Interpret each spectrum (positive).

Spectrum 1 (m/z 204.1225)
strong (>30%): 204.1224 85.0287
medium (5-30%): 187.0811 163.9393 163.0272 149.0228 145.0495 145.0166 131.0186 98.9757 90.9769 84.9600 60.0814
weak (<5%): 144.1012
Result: The ion is C9H18NO4+. Class: Fatty Acyls. Retention time: 1.3 min.
Fragment ions: m/z 204.1224 C9H18NO4+ precursor; m/z 145.0495 C6H9O4+ loss of C3H9N; m/z 144.1012 C7H14NO2+ loss of C2H4O2; m/z 85.0287 C4H5O2+; m/z 60.0814 C3H10N+
Ranked candidates for C9H18NO4 [M+H]+: 0.30 Acetylcarnitine, CC(=O)OC(CC(=O)O)C[N+](C)(C)C; 0.70 none of these

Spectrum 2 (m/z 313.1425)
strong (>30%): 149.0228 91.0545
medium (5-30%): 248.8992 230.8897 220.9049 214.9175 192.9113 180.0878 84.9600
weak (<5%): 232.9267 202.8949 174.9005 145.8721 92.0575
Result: [M+H]+ of C19H20O4: Benzyl butyl phthalate, CCCCOC(=O)c1ccccc1C(=O)OCc1ccccc1, or an isomer much like it. Class: Benzene and substituted derivatives. Retention time: 1.3 min.
Fragment ions: m/z 149.0228 C8H5O3+; m/z 91.0545 C7H7+
Ranked candidates for C19H20O4 [M+H]+: 0.47 Benzyl butyl phthalate, CCCCOC(=O)c1ccccc1C(=O)OCc1ccccc1; 0.53 none of these

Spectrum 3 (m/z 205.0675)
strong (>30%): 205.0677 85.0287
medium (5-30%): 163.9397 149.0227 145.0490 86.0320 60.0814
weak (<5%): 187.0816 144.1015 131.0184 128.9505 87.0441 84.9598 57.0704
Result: [M+Na]+ of C6H14O6: Mannitol, OCC(O)C(O)C(O)C(O)CO, or an isomer much like it. Class: Organooxygen compounds. Retention time: 1.5 min.
Fragment ions: m/z 205.0677 C6H14NaO6+ precursor; m/z 145.0490 C6H9O4+ loss of H5NaO2; m/z 85.0287 C4H5O2+
Ranked candidates for C6H14O6 [M+Na]+: 0.93 Mannitol, OCC(O)C(O)C(O)C(O)CO; 0.07 none of these

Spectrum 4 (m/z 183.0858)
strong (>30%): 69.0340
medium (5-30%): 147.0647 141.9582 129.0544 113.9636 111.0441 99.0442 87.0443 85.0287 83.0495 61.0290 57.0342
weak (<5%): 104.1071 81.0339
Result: Tentative: Mannitol (C6H14O6, [M+H]+), OCC(O)C(O)C(O)C(O)CO, or a close isomer. (Organooxygen compounds). Retention time: 1.5 min.
Fragment ions: m/z 147.0647 C6H11O4+ loss of 2 H2O; m/z 129.0544 C6H9O3+ loss of 3 H2O; m/z 111.0441 C6H7O2+ loss of H8O4; m/z 99.0442 C5H7O2+ loss of CH8O4; m/z 87.0443 C4H7O2+ loss of C2H8O4; m/z 85.0287 C4H5O2+ loss of C2H10O4; m/z 83.0495 C5H7O+; m/z 69.0340 C4H5O+; m/z 61.0290 C2H5O2+; m/z 57.0342 C3H5O+

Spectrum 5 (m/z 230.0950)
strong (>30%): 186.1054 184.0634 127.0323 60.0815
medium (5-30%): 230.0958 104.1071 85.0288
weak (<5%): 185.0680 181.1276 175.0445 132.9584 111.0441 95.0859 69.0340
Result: The ion is C9H16N3O2S+. Class: Carboxylic acids and derivatives. Retention time: 1.6 min.
Fragment ions: m/z 230.0958 C9H16N3O2S+ precursor; m/z 186.1054 C8H16N3S+ loss of CO2; m/z 127.0323 C5H7N2S+; m/z 104.1071 C5H14NO+; m/z 85.0288 C4H5O2+; m/z 60.0815 C3H10N+

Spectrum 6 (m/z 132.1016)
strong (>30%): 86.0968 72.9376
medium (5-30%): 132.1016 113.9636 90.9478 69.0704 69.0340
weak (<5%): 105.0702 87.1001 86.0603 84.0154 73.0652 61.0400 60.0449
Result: C6H14NO2+; most likely C6H13NO2 as [M+H]+. No structure assigned. Class: Carboxylic acids and derivatives. Retention time: 1.6 min.
Fragment ions: m/z 132.1016 C6H14NO2+ precursor; m/z 86.0968 C5H12N+ loss of CH2O2; m/z 73.0652 C4H9O+ loss of C2H5NO; m/z 69.0704 C5H9+ loss of CH5NO2; m/z 69.0340 C4H5O+ loss of C2H9NO; m/z 60.0449 C2H6NO+ loss of C4H8O
Ranked candidates for C6H13NO2 [M+H]+: 0.25 Leucine, CC(C)CC(N)C(=O)O; 0.11 Isoleucine, CCC(C)C(N)C(=O)O; 0.03 Norleucine, CCCCC(N)C(=O)O; 0.61 none of these

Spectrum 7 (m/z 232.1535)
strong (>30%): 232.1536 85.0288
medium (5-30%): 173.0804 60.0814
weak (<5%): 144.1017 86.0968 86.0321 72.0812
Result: C11H21NO4, seen as [M+H]+: CAR 4:0. Class: acylcarnitine. Retention time: 1.7 min.
Fragment ions: m/z 232.1536 C11H22NO4+ precursor; m/z 173.0804 C8H13O4+ loss of C3H9N; m/z 144.1017 C7H14NO2+ loss of C4H8O2; m/z 85.0288 C4H5O2+; m/z 60.0814 C3H10N+

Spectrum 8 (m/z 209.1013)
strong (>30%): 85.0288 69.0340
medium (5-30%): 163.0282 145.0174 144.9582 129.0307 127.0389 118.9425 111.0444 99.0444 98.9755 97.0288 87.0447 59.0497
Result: C8H17O6+; most likely C8H16O6 as [M+H]+. No structure assigned. Class: Organooxygen compounds. Retention time: 1.7 min.
Fragment ions: m/z 127.0389 C6H7O3+ loss of C2H10O3; m/z 111.0444 C6H7O2+ loss of C2H10O4; m/z 99.0444 C5H7O2+; m/z 97.0288 C5H5O2+; m/z 87.0447 C4H7O2+; m/z 85.0288 C4H5O2+; m/z 69.0340 C4H5O+; m/z 59.0497 C3H7O+

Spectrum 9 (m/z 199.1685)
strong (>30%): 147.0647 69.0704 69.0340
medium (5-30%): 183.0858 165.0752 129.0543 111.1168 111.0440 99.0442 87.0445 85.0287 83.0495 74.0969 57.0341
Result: The ion is C12H23O2+. Retention time: 1.7 min.
Fragment ions: m/z 111.1168 C8H15+ loss of C4H8O2; m/z 99.0442 C5H7O2+; m/z 87.0445 C4H7O2+; m/z 85.0287 C4H5O2+; m/z 83.0495 C5H7O+; m/z 69.0704 C5H9+; m/z 69.0340 C4H5O+; m/z 57.0341 C3H5O+

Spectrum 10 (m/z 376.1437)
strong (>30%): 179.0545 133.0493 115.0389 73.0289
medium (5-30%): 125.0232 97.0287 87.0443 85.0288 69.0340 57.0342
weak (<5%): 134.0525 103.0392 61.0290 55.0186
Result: Level 2: Lactobionic acid | C12H22O12 | [M+NH4]+ | O=C(O)C(O)C(O)C(OC1OC(CO)C(O)C(O)C1O)C(O)CO Regioisomers cannot be ruled out by MS2. (Fatty Acyls). Retention time: 1.7 min.
Fragment ions: m/z 179.0545 C6H11O6+; m/z 133.0493 C5H9O4+; m/z 125.0232 C6H5O3+; m/z 115.0389 C5H7O3+; m/z 103.0392 C4H7O3+; m/z 97.0287 C5H5O2+; m/z 87.0443 C4H7O2+; m/z 85.0288 C4H5O2+; m/z 73.0289 C3H5O2+; m/z 69.0340 C4H5O+; m/z 61.0290 C2H5O2+; m/z 57.0342 C3H5O+; m/z 55.0186 C3H3O+

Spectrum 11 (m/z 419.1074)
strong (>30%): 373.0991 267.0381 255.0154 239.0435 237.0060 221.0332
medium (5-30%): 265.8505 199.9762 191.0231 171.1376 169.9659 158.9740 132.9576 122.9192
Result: Unassigned. Retention time: 1.8 min.

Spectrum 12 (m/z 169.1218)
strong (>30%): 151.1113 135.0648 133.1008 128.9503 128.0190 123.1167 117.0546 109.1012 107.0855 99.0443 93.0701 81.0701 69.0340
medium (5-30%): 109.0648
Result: C10H17O2+; most likely C10H16O2 as [M+H]+. No structure assigned. Retention time: 1.8 min.
Fragment ions: m/z 151.1113 C10H15O+ loss of H2O; m/z 133.1008 C10H13+ loss of 2 H2O; m/z 123.1167 C9H15+ loss of CH2O2; m/z 109.1012 C8H13+ loss of C2H4O2; m/z 109.0648 C7H9O+ loss of C3H8O; m/z 107.0855 C8H11+ loss of C2H6O2; m/z 99.0443 C5H7O2+ loss of C5H10; m/z 93.0701 C7H9+ loss of C3H8O2; m/z 81.0701 C6H9+ loss of C4H8O2; m/z 69.0340 C4H5O+

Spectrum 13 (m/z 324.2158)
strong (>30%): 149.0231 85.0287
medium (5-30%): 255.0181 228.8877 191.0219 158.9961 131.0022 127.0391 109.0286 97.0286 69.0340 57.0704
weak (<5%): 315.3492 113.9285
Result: The ion is C18H30NO4+. Class: Benzene and substituted derivatives. Retention time: 1.8 min.
Fragment ions: m/z 149.0231 C8H5O3+; m/z 127.0391 C6H7O3+; m/z 109.0286 C6H5O2+; m/z 97.0286 C5H5O2+; m/z 85.0287 C4H5O2+; m/z 69.0340 C4H5O+; m/z 57.0704 C4H9+
Ranked candidates for C18H26O4 [M+NH4]+: 0.30 Dipentyl phthalate, CCCCCOC(=O)c1ccccc1C(=O)OCCCCC; 0.04 Monoisodecyl phthalate, CC(C)CCCCCCCOC(=O)c1ccccc1C(=O)O; 0.03 CC(C)CCCOC(=O)c1ccccc1C(=O)OCC(C)C; 0.63 none of these

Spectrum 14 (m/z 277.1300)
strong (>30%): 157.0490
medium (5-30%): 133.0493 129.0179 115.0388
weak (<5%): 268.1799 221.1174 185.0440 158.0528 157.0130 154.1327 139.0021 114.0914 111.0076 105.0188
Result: Unassigned. Retention time: 2.0 min.

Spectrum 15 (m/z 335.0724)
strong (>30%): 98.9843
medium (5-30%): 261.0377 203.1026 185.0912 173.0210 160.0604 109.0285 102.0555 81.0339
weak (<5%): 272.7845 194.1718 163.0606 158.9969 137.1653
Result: C9H20O11P+; most likely C9H19O11P as [M+H]+. No structure assigned. Class: Glycerophospholipids. Retention time: 2.1 min.
Fragment ions: m/z 261.0377 C6H14O9P+ loss of C3H6O2; m/z 173.0210 C3H10O6P+; m/z 163.0606 C6H11O5+; m/z 109.0285 C6H5O2+; m/z 98.9843 H4O4P+; m/z 81.0339 C5H5O+
Ranked candidates for C9H19O11P [M+H]+: 0.39 Glycerylphosphoinositol, O=P(O)(OCC(O)CO)OC1C(O)C(O)C(O)C(O)C1O; 0.04 O=P(O)(OCC(O)CO)OC1OC(CO)C(O)C(O)C1O; 0.03 O=P(O)(OC(CO)CO)OC1C(O)C(O)C(O)C(O)C1O (in silico); 0.54 none of these

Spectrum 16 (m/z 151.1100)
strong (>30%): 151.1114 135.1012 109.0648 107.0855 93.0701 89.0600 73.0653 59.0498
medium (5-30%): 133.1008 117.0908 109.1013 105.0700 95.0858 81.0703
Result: The ion is C10H15O+. Retention time: 2.2 min.
Fragment ions: m/z 151.1114 C10H15O+ precursor; m/z 133.1008 C10H13+ loss of H2O; m/z 109.1013 C8H13+ loss of C2H2O; m/z 109.0648 C7H9O+ loss of C3H6; m/z 107.0855 C8H11+ loss of C2H4O; m/z 105.0700 C8H9+ loss of C2H6O; m/z 95.0858 C7H11+ loss of C3H4O; m/z 93.0701 C7H9+ loss of C3H6O; m/z 81.0703 C6H9+ loss of C4H6O; m/z 73.0653 C4H9O+ loss of C6H6; m/z 59.0498 C3H7O+ loss of C7H8

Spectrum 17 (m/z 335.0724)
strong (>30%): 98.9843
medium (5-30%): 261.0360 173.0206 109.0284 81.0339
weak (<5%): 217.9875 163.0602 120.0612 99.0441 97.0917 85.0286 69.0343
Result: C9H20O11P+; most likely C9H19O11P as [M+H]+. No structure assigned. Class: Glycerophospholipids. Retention time: 2.5 min.
Fragment ions: m/z 261.0360 C6H14O9P+ loss of C3H6O2; m/z 173.0206 C3H10O6P+; m/z 163.0602 C6H11O5+; m/z 109.0284 C6H5O2+; m/z 98.9843 H4O4P+; m/z 81.0339 C5H5O+
Ranked candidates for C9H19O11P [M+H]+: 0.39 Glycerylphosphoinositol, O=P(O)(OCC(O)CO)OC1C(O)C(O)C(O)C(O)C1O; 0.04 O=P(O)(OCC(O)CO)OC1OC(CO)C(O)C(O)C1O; 0.03 O=P(O)(OC(CO)CO)OC1C(O)C(O)C(O)C(O)C1O (in silico); 0.54 none of these

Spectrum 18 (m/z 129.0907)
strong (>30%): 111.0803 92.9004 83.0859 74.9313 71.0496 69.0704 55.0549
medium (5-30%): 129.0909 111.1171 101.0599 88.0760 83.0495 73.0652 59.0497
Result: Level 4: C7H12O2 | [M+H]+. Retention time: 2.8 min.
Fragment ions: m/z 129.0909 C7H13O2+ precursor; m/z 111.0803 C7H11O+ loss of H2O; m/z 101.0599 C5H9O2+ loss of C2H4; m/z 83.0859 C6H11+ loss of CH2O2; m/z 83.0495 C5H7O+ loss of C2H6O; m/z 73.0652 C4H9O+ loss of C3H4O; m/z 71.0496 C4H7O+ loss of C3H6O; m/z 69.0704 C5H9+ loss of C2H4O2; m/z 59.0497 C3H7O+ loss of C4H6O; m/z 55.0549 C4H7+ loss of C3H6O2

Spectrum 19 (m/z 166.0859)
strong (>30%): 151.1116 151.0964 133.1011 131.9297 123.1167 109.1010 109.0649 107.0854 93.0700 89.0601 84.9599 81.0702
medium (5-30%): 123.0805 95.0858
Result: The ion is C9H12NO2+. Retention time: 3.0 min.
Fragment ions: m/z 123.0805 C8H11O+ loss of HNCO; m/z 109.0649 C7H9O+ loss of C2H3NO; m/z 107.0854 C8H11+ loss of CHNO2; m/z 95.0858 C7H11+ loss of C2HNO2; m/z 93.0700 C7H9+ loss of C2H3NO2; m/z 81.0702 C6H9+ loss of C3H3NO2

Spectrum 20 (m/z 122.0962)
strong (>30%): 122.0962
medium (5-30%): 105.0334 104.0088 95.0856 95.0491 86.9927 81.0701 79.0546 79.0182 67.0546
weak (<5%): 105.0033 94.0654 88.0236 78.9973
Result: The ion is C8H12N+. Retention time: 3.3 min.
Fragment ions: m/z 122.0962 C8H12N+ precursor; m/z 95.0856 C7H11+ loss of HCN; m/z 94.0654 C6H8N+ loss of C2H4; m/z 81.0701 C6H9+ loss of C2H3N; m/z 79.0546 C6H7+ loss of C2H5N; m/z 67.0546 C5H7+ loss of C3H5N

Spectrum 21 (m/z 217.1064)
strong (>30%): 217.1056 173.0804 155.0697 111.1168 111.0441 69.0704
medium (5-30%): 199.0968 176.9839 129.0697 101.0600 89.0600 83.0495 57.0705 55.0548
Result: The ion is C10H17O5+. Retention time: 3.4 min.
Fragment ions: m/z 217.1056 C10H17O5+ precursor; m/z 199.0968 C10H15O4+ loss of H2O; m/z 173.0804 C8H13O4+ loss of C2H4O; m/z 155.0697 C8H11O3+ loss of C2H6O2; m/z 111.1168 C8H15+; m/z 111.0441 C6H7O2+; m/z 101.0600 C5H9O2+; m/z 89.0600 C4H9O2+; m/z 83.0495 C5H7O+; m/z 69.0704 C5H9+; m/z 57.0705 C4H9+; m/z 55.0548 C4H7+

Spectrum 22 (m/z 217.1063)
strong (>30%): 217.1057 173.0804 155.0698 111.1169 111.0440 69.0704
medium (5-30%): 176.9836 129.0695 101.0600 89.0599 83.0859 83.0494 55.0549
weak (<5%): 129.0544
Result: The ion is C10H17O5+. Retention time: 3.8 min.
Fragment ions: m/z 217.1057 C10H17O5+ precursor; m/z 173.0804 C8H13O4+ loss of C2H4O; m/z 155.0698 C8H11O3+ loss of C2H6O2; m/z 129.0544 C6H9O3+ loss of C4H8O2; m/z 111.1169 C8H15+; m/z 111.0440 C6H7O2+; m/z 101.0600 C5H9O2+; m/z 89.0599 C4H9O2+; m/z 83.0859 C6H11+; m/z 83.0494 C5H7O+; m/z 69.0704 C5H9+; m/z 55.0549 C4H7+

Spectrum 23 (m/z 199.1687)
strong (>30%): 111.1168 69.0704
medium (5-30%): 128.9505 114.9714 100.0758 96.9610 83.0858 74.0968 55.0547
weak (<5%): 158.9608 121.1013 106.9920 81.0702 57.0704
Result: C12H23O2+; most likely C12H22O2 as [M+H]+. No structure assigned. Retention time: 4.1 min.
Fragment ions: m/z 121.1013 C9H13+ loss of C3H10O2; m/z 111.1168 C8H15+ loss of C4H8O2; m/z 83.0858 C6H11+; m/z 69.0704 C5H9+; m/z 57.0704 C4H9+; m/z 55.0547 C4H7+

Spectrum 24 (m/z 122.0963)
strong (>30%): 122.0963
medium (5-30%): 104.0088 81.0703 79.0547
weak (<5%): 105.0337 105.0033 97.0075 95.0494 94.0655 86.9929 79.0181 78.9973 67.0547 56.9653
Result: The ion is C8H12N+. Retention time: 4.1 min.
Fragment ions: m/z 122.0963 C8H12N+ precursor; m/z 94.0655 C6H8N+ loss of C2H4; m/z 81.0703 C6H9+ loss of C2H3N; m/z 79.0547 C6H7+ loss of C2H5N; m/z 67.0547 C5H7+ loss of C3H5N

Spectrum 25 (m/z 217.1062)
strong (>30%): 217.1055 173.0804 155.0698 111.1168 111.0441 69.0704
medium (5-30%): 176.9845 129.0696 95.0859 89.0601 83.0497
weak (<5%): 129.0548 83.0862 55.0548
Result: Unknown. Retention time: 4.4 min.

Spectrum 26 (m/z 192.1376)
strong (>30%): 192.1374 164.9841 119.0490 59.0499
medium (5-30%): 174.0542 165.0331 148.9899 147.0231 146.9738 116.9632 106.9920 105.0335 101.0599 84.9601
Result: The ion is C12H18NO+. Class: Benzene and substituted derivatives. Retention time: 5.3 min.
Fragment ions: m/z 192.1374 C12H18NO+ precursor; m/z 119.0490 C8H7O+ loss of C4H11N; m/z 105.0335 C7H5O+ loss of C5H13N; m/z 59.0499 C3H7O+

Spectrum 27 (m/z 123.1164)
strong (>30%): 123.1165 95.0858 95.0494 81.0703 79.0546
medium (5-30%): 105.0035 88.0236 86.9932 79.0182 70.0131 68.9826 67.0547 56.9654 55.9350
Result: The ion is C9H15+. Possibly formed in the source. Retention time: 5.3 min.
Fragment ions: m/z 123.1165 C9H15+ precursor; m/z 95.0858 C7H11+ loss of C2H4; m/z 81.0703 C6H9+ loss of C3H6; m/z 79.0546 C6H7+ loss of C3H8; m/z 67.0547 C5H7+ loss of C4H8

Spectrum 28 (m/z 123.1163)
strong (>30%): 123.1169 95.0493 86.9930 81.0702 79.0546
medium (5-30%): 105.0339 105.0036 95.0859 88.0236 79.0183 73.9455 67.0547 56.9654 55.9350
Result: The ion is C9H15+. Possibly formed in the source. Retention time: 5.6 min.
Fragment ions: m/z 123.1169 C9H15+ precursor; m/z 95.0859 C7H11+ loss of C2H4; m/z 81.0702 C6H9+ loss of C3H6; m/z 79.0546 C6H7+ loss of C3H8; m/z 67.0547 C5H7+ loss of C4H8

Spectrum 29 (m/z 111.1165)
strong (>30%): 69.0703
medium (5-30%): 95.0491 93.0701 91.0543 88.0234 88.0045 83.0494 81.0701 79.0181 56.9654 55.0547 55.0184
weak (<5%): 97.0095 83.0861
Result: The ion is C8H15+. Retention time: 5.6 min.
Fragment ions: m/z 83.0861 C6H11+ loss of C2H4; m/z 81.0701 C6H9+ loss of C2H6; m/z 69.0703 C5H9+ loss of C3H6; m/z 55.0547 C4H7+ loss of C4H8

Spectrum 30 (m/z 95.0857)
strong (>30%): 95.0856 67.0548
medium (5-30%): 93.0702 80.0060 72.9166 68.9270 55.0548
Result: The ion is C7H11+. Retention time: 6.2 min.
Fragment ions: m/z 95.0856 C7H11+ precursor; m/z 67.0548 C5H7+ loss of C2H4; m/z 55.0548 C4H7+ loss of C3H4

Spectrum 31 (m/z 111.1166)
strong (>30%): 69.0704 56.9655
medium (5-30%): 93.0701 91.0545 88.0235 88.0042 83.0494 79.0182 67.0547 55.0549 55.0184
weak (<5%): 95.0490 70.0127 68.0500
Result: The ion is C8H15+. Retention time: 6.5 min.
Fragment ions: m/z 69.0704 C5H9+ loss of C3H6; m/z 67.0547 C5H7+ loss of C3H8; m/z 55.0549 C4H7+ loss of C4H8

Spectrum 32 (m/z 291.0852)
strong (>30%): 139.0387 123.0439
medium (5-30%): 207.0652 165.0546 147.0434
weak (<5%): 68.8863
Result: Level 2: epicatechin | C15H14O6 | [M+H]+ | Oc1cc(O)c2c(c1)OC(c1ccc(O)c(O)c1)C(O)C2 Could also be 3`,4,4`,5,7-Pentahydroxyflavan (Oc1cc(O)c2c(c1)OC(c1ccc(O)c(O)c1)CC2O). Belongs to Flavonoids. Retention time: 7.0 min.
Fragment ions: m/z 207.0652 C11H11O4+ loss of C4H4O2; m/z 165.0546 C9H9O3+; m/z 147.0434 C9H7O2+; m/z 139.0387 C7H7O3+; m/z 123.0439 C7H7O2+

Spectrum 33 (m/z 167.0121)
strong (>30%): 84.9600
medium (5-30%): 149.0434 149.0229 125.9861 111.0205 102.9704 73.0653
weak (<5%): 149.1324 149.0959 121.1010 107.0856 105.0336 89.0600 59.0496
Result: No confident match or formula. Retention time: 7.1 min.

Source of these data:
Organisms in the study include: Bacteria, Fungi
MS platform: Q Exactive Plus
Sample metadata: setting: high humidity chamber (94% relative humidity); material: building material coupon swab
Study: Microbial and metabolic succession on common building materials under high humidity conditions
